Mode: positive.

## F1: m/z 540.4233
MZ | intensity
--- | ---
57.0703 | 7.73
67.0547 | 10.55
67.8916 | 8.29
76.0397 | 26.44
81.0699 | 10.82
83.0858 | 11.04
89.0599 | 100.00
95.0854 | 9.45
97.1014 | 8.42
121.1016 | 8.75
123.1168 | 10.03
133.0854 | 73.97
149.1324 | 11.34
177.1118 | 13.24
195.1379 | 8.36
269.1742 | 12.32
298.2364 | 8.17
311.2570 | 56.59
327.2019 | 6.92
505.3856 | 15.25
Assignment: Ion formula C31H58NO6+; adduct and structure open. Confidence 0.97. tR 24.9 min.
Peaks:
57.0703 C4H9+
67.0547 C5H7+
81.0699 C6H9+
83.0858 C6H11+
95.0854 C7H11+
97.1014 C7H13+
121.1016 C9H13+
123.1168 C9H15+
149.1324 C11H17+
195.1379 C12H19O2+
269.1742 C15H25O4+
298.2364 C17H32NO3+
311.2570 C19H35O3+

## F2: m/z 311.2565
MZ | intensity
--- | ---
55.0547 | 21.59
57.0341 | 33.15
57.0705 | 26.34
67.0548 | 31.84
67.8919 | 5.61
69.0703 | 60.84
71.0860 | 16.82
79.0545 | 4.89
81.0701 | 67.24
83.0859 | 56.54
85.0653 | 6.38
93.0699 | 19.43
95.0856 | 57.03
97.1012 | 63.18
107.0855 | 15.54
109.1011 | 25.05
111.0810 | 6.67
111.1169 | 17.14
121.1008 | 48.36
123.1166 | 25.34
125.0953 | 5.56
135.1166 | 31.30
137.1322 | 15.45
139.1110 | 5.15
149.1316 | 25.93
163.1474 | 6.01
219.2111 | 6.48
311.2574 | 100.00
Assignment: Ion formula C19H35O3+; adduct and structure open. Confidence 1.00. tR 24.0 min.
Peaks:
55.0547 C4H7+
57.0341 C3H5O+
57.0705 C4H9+
67.0548 C5H7+
69.0703 C5H9+
71.0860 C5H11+
79.0545 C6H7+
81.0701 C6H9+
83.0859 C6H11+
85.0653 C5H9O+
93.0699 C7H9+
95.0856 C7H11+
97.1012 C7H13+
107.0855 C8H11+
109.1011 C8H13+
111.0810 C7H11O+
111.1169 C8H15+
121.1008 C9H13+
123.1166 C9H15+
125.0953 C8H13O+
135.1166 C10H15+
137.1322 C10H17+
139.1110 C9H15O+
149.1316 C11H17+
163.1474 C12H19+
219.2111 C16H27+ (loss of C3H8O3)
311.2574 precursor

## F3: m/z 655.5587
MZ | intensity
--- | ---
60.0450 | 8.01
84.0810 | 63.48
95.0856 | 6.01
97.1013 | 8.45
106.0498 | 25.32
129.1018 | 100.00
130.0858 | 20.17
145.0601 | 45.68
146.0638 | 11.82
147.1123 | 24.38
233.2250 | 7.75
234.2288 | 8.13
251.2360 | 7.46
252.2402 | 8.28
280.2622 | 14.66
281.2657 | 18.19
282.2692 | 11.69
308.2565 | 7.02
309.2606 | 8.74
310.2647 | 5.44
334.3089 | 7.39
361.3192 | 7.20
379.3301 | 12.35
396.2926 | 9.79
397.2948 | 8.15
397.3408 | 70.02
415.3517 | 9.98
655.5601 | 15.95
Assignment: Ion C38H75N2O6+, likely [M+H]+ of C38H74N2O6; structure open. Likely class: Carboxylic acids and derivatives. Confidence 0.95. tR 24.3 min.
Peaks:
60.0450 C2H6NO+
84.0810 C5H10N+
95.0856 C7H11+
97.1013 C7H13+
106.0498 C3H8NO3+
129.1018 C6H13N2O+
130.0858 C6H12NO2+
145.0601 C5H9N2O3+
147.1123 C6H15N2O2+
251.2360 C17H31O+
280.2622 C18H34NO+
334.3089 C22H40NO+
379.3301 C23H43N2O2+
397.2948 C23H41O5+
397.3408 C23H45N2O3+
415.3517 C23H47N2O4+
655.5601 precursor

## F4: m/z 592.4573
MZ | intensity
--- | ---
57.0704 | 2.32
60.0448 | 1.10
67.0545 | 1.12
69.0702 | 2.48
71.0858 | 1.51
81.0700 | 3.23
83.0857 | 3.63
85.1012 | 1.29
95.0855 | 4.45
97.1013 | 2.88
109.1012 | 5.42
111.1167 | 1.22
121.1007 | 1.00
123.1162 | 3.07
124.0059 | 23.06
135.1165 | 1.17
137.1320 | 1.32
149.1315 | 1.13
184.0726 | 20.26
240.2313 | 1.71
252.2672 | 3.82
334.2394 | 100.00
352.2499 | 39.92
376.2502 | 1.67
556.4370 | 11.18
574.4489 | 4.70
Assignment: Ion C32H66NO6S+, likely [M+H]+ of C32H65NO6S; structure open. Likely class: Fatty Acyls. Confidence 0.95. tR 25.9 min.
Peaks:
95.0855 C7H11+
109.1012 C8H13+
124.0059 C2H6NO3S+
184.0726 C9H12O4+•
334.2394 C17H36NO3S+
352.2499 C17H38NO4S+
556.4370 C32H62NO4S+ (loss of 2 H2O)
574.4489 C32H64NO5S+ (loss of H2O)
Chance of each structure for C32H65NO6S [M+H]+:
CC(C)CCCCCCCCCCCC(O)C(CS(=O)(=O)O)NC(=O)C(O)CCCCCCCCCCC(C)C (23%)
CCCCCCCCCCCCCCC(O)C(CS(=O)(=O)O)NC(=O)C(O)CCCCCCCCCCCCC (3%)
not listed (74%)

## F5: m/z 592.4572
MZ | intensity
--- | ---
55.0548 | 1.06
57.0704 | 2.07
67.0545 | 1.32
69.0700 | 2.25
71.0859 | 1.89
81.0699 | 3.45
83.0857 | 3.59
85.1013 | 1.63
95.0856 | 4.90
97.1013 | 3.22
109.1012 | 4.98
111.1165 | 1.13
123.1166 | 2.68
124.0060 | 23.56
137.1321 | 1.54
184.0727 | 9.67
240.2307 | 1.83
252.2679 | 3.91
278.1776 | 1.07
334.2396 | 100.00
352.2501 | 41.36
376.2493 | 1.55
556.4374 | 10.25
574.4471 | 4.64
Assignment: Ion C32H66NO6S+, likely [M+H]+ of C32H65NO6S; structure open. Confidence 0.95. tR 26.3 min.
Peaks:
95.0856 C7H11+
109.1012 C8H13+
124.0060 C2H6NO3S+
334.2396 C17H36NO3S+
352.2501 C17H38NO4S+
556.4374 C32H62NO4S+ (loss of 2 H2O)
574.4471 C32H64NO5S+ (loss of H2O)
Chance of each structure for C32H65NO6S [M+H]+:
CC(C)CCCCCCCCCCCC(O)C(CS(=O)(=O)O)NC(=O)C(O)CCCCCCCCCCC(C)C (23%)
CCCCCCCCCCCCCCC(O)C(CS(=O)(=O)O)NC(=O)C(O)CCCCCCCCCCCCC (3%)
not listed (74%)

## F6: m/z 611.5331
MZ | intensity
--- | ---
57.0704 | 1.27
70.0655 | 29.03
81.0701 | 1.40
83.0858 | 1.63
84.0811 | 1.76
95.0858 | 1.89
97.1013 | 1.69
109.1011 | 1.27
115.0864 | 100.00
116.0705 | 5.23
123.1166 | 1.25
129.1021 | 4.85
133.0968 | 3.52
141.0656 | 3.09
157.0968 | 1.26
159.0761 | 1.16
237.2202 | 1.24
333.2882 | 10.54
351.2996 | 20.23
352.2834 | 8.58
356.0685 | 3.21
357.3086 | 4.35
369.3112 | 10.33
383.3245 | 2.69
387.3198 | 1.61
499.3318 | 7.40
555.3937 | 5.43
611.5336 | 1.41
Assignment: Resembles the [M+H]+ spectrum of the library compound (CCCCCCCCCCCCCCC(=O)OC(CCCCCCC)CCCCCCC(=O)NC(CCCN)C(=O)O, m/z 597.5201); the precursor differs by +CH2. Formula C36H70N2O5, [M+H]+. The scaffold is a hypothesis. tR 26.8 min.
Peaks:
70.0655 C4H8N+
84.0811 C5H10N+
115.0864 C5H11N2O+
116.0705 C5H10NO2+
129.1021 C6H13N2O+
133.0968 C5H13N2O2+
141.0656 C6H9N2O2+
157.0968 C7H13N2O2+
159.0761 C6H11N2O3+
237.2202 C16H29O+
351.2996 C21H39N2O2+
352.2834 C21H38NO3+
369.3112 C21H41N2O3+
611.5336 precursor

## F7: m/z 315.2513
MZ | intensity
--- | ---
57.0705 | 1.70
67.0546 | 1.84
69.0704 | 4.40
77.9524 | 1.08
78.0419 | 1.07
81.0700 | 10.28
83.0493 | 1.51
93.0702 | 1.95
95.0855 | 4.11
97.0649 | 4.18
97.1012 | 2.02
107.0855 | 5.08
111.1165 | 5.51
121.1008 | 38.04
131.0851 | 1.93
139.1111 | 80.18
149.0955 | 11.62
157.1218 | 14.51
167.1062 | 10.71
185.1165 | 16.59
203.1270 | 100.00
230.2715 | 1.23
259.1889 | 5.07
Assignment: Neutral formula C18H34O4 ([M+H]+); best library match Dibutyl sebacate, SMILES CCCCOC(=O)CCCCCCCCC(=O)OCCCC. tR 24.7 min.
Peaks:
57.0705 C4H9+ (piece *CCCC)
67.0546 C5H7+
69.0704 C5H9+
81.0700 C6H9+
83.0493 C5H7O+
93.0702 C7H9+
95.0855 C7H11+
97.0649 C6H9O+
97.1012 C7H13+
107.0855 C8H11+
111.1165 C8H15+
121.1008 C9H13+
131.0851 C10H11+
139.1111 C9H15O+
149.0955 C10H13O+
157.1218 C9H17O2+ (piece *CCCCC(=O)OCCCC)
167.1062 C10H15O2+
185.1165 C10H17O3+
203.1270 C10H19O4+

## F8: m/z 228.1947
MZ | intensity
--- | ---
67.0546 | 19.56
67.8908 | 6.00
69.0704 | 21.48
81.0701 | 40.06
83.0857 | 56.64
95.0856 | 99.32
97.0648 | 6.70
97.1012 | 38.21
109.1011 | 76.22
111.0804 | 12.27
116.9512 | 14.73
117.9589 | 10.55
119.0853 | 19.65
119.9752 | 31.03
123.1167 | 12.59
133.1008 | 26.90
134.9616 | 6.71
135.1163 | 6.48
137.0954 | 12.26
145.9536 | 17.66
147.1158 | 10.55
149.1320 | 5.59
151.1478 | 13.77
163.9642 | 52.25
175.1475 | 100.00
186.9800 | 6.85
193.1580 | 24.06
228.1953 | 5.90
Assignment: Ion formula C13H26NO2+; adduct and structure open. Confidence 1.00. tR 26.2 min.
Peaks:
67.0546 C5H7+
69.0704 C5H9+
81.0701 C6H9+
83.0857 C6H11+
95.0856 C7H11+
97.0648 C6H9O+
97.1012 C7H13+
109.1011 C8H13+
111.0804 C7H11O+
119.0853 C9H11+
123.1167 C9H15+
133.1008 C10H13+ (loss of C3H13NO2)
135.1163 C10H15+ (loss of C3H11NO2)
147.1158 C11H15+ (loss of C2H11NO2)
149.1320 C11H17+ (loss of C2H9NO2)
151.1478 C11H19+ (loss of C2H7NO2)
175.1475 C13H19+ (loss of 2 H2O + NH3)
193.1580 C13H21O+ (loss of H2O + NH3)
228.1953 precursor

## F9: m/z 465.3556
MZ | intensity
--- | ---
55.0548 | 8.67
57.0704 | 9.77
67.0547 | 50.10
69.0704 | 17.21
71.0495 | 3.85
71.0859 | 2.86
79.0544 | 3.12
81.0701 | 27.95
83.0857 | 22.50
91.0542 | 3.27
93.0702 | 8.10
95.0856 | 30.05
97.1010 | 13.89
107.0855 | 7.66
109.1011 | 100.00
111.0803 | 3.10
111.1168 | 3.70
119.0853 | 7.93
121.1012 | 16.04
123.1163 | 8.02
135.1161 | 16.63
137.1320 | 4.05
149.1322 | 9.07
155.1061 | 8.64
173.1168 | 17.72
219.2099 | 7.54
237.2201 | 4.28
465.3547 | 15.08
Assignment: Ion formula C28H49O5+; adduct and structure open. May be an in-source fragment. Confidence 0.93. tR 25.2 min.
Peaks:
55.0548 C4H7+
57.0704 C4H9+
67.0547 C5H7+
69.0704 C5H9+
81.0701 C6H9+
83.0857 C6H11+
93.0702 C7H9+
95.0856 C7H11+
97.1010 C7H13+
107.0855 C8H11+
109.1011 C8H13+
119.0853 C9H11+
121.1012 C9H13+
123.1163 C9H15+
135.1161 C10H15+
137.1320 C10H17+
149.1322 C11H17+
155.1061 C9H15O2+
173.1168 C9H17O3+
219.2099 C16H27+
237.2201 C16H29O+
465.3547 precursor

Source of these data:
Sample origin: Planococcus maritimus
MS platform: Q Exactive Plus
Study design: Metabolite extracts of marine bacterial isolates from the Wadden Sea were submitted as reference data for microbeMASST. Each run is a different bacterial isolate, with no treatment comparison.
Preparation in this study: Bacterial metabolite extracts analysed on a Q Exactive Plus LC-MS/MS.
Material: bacterial metabolite extract
Setting: Wadden Sea isolate
Data set: microbeMASST submission MPI Bremen
